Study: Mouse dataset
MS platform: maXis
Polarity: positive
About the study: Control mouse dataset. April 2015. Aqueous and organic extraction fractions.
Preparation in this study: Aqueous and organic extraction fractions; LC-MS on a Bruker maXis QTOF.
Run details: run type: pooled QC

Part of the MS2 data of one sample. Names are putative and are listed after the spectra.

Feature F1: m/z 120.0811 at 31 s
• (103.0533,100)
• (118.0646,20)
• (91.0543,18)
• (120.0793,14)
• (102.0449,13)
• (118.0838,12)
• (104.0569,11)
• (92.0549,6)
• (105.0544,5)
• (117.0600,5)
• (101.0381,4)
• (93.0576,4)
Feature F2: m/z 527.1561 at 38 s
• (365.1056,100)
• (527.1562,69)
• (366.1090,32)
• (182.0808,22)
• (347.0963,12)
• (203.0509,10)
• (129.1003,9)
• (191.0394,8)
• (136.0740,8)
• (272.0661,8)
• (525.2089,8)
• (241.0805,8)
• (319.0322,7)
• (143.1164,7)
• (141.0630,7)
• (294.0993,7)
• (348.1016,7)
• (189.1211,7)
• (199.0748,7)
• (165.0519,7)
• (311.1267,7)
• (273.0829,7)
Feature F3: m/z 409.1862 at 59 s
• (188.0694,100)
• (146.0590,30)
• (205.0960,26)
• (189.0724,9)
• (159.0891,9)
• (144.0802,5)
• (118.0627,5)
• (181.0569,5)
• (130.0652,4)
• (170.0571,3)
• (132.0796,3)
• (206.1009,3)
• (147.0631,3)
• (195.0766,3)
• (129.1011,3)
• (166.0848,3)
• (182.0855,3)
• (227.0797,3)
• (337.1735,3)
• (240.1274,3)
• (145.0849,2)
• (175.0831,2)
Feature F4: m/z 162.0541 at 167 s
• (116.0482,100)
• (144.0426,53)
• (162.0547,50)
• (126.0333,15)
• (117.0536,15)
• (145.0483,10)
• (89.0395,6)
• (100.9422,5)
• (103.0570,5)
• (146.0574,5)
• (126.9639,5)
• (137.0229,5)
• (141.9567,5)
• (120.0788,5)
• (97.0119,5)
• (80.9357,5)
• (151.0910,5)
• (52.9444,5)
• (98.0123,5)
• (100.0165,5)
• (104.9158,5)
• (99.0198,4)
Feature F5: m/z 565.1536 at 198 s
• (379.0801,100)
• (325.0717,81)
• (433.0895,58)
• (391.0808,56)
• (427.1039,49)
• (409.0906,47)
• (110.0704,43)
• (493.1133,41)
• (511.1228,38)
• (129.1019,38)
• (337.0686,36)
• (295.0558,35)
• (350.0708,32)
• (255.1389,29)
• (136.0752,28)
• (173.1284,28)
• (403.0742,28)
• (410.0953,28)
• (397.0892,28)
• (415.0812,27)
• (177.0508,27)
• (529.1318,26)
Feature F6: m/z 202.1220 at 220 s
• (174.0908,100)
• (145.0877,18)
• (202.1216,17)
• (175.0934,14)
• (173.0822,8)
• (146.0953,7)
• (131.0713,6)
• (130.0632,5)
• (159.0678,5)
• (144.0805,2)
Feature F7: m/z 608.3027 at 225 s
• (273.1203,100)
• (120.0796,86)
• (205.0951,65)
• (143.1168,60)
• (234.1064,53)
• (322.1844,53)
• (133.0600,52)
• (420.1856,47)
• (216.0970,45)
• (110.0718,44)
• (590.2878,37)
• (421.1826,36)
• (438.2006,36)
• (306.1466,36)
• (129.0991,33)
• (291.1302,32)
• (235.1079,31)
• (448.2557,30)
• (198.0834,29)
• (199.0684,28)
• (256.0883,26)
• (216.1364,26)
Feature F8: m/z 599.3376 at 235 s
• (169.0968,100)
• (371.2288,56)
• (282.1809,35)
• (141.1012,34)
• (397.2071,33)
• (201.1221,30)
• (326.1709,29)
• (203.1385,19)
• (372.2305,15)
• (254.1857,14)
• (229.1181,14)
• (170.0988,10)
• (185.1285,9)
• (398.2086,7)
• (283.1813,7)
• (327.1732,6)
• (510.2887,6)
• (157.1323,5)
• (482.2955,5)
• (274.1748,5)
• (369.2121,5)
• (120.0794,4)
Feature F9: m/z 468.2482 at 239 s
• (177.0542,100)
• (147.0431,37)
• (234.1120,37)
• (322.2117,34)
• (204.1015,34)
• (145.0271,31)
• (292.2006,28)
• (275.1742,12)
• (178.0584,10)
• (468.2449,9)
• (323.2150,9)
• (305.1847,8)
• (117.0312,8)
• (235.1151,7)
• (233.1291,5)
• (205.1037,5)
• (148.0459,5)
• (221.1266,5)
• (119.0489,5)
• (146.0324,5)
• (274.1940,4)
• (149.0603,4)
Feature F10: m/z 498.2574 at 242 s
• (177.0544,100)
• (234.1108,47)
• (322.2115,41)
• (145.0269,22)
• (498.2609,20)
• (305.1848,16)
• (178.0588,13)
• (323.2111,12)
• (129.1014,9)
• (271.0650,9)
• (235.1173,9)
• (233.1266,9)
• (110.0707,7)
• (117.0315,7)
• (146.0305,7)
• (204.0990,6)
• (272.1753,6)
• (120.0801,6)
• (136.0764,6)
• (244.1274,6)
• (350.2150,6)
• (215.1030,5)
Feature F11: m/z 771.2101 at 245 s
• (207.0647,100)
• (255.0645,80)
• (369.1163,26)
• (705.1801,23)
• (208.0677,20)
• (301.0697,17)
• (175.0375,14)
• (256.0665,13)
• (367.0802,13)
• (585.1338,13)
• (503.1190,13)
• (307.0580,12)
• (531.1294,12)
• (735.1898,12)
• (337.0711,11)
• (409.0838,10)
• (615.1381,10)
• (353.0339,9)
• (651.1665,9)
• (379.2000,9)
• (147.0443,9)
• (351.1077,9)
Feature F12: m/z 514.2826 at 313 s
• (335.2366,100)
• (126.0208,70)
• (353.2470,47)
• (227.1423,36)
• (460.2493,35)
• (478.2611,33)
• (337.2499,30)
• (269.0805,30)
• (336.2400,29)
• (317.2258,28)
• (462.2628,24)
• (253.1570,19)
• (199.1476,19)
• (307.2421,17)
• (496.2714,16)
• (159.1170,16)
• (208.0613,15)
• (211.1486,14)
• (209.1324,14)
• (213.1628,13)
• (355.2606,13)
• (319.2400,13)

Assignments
F1 (120.0811): Ion formula C8H10N+; adduct and structure open. Estimated probability 1.00.
F2 (527.1561): Ion formula C18H32NaO16+; adduct and structure open. Class: Organooxygen compounds. Estimated probability 0.99.
F3 (409.1862): Ion formula C22H25N4O4+; adduct and structure open. Class: Indoles and derivatives.
Structure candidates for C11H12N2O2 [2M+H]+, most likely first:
0.30 Tryptophan, NC(Cc1c[nH]c2ccccc12)C(=O)O
0.70 not listed
F4 (162.0541): Ion C9H8NO2+, likely [M+H]+ of C9H7NO2; structure open. Estimated probability 0.90.
Structure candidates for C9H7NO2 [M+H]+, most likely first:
0.17 2,8-Quinolinediol, O=c1ccc2cccc(O)c2[nH]1
0.06 quinoline-2,6-diol, Oc1ccc2nc(O)ccc2c1
0.05 Quinoline-4,8-diol, Oc1ccnc2c(O)cccc12
0.72 not listed
F5 (565.1536): Ion C26H20F3N8O4+; neutral C26H19F3N8O4, RDBE 20; structure open.
F6 (202.1220): Ion C13H16NO+, likely [M+H]+ of C13H15NO; structure open.
Structure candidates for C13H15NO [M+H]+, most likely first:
0.53 6-ethoxy-2,4-dimethylquinoline, CCOc1ccc2nc(C)cc(C)c2c1
0.47 not listed
F7 (608.3027): Ion C27H42N7O9+, likely [M+H]+ of C27H41N7O9; structure open.
F8 (599.3376): Ion C27H47N6O9+, likely [M+H]+ of C27H46N6O9; structure open. Class: Polypeptides.
F9 (468.2482): Ion formula C26H34N3O5+; adduct and structure open. Class: Cinnamic acids and derivatives. Estimated probability 1.00.
F10 (498.2574): [M+H]+ of C27H35N3O6. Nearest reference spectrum Di-feruloyl-spermidine, COc1cc(C=CC(=O)NCCCCNCCCNC(=O)C=Cc2ccc(O)c(OC)c2)ccc1O; the fit is partial, so an isomer is as likely.
F11 (771.2101): Ion formula C37H39O18+; adduct and structure open. Estimated probability 0.99.
F12 (514.2826): Ion formula C26H44NO7S+; adduct and structure open. Estimated probability 1.00.
